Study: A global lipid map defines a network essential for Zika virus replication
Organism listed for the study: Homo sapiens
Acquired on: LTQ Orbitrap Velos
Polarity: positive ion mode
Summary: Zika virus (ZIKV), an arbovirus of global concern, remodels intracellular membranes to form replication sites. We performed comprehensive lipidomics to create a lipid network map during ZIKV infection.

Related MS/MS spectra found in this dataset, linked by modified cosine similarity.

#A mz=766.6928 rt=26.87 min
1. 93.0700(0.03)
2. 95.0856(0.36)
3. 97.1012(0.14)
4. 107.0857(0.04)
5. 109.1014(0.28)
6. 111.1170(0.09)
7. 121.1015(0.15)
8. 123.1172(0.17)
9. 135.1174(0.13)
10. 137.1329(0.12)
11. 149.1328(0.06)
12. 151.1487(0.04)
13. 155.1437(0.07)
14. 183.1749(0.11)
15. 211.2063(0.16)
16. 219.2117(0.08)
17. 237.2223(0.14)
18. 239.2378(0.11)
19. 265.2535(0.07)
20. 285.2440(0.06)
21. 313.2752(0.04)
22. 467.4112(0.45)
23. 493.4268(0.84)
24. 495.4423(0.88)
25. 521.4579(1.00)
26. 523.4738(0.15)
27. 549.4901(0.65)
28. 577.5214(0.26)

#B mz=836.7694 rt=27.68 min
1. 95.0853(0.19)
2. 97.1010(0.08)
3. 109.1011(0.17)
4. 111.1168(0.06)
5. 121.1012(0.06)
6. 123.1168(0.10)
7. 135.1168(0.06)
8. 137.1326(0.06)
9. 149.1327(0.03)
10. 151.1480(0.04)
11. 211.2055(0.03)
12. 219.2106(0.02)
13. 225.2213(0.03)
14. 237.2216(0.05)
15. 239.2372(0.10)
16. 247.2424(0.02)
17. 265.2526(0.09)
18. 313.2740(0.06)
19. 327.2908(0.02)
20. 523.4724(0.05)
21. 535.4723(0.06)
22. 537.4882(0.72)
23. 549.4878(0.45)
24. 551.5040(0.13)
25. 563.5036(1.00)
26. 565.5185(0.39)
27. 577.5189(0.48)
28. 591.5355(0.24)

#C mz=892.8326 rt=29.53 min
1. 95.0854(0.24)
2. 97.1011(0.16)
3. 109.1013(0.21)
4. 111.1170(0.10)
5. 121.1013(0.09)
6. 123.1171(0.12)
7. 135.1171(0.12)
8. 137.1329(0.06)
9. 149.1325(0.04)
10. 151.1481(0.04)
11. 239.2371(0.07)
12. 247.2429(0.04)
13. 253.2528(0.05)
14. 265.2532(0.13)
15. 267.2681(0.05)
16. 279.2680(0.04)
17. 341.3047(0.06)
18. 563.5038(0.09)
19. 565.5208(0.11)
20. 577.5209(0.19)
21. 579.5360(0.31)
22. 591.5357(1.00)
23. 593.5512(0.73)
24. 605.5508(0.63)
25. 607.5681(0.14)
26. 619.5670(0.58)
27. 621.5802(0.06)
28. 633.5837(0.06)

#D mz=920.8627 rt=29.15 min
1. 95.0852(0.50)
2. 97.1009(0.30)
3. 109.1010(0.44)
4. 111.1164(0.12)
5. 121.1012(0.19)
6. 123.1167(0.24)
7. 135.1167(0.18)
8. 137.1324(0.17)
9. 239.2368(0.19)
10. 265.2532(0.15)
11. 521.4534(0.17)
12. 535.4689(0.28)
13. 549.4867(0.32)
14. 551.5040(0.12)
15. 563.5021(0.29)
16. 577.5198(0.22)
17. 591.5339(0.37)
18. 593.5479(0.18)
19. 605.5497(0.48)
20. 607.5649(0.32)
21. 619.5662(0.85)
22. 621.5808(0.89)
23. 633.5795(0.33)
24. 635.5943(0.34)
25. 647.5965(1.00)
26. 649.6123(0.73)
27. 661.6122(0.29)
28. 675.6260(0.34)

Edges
A to B: +70.0766, +C5H10
B to C: +56.0632, +C4H8
C to D: +28.0302, +C2H4

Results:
B: triacylglycerol; TG 49:1; C52H98O6; [M+NH4]+.
A: Lipid: TG 44:1 (C47H88O6, [M+NH4]+). Only the total of carbons and double bonds is known.
C: triacylglycerol; TG 53:1; C56H106O6; [M+NH4]+.
D: [M+NH4]+ of TG 55:1, C58H110O6 (rule-based lipid annotation).
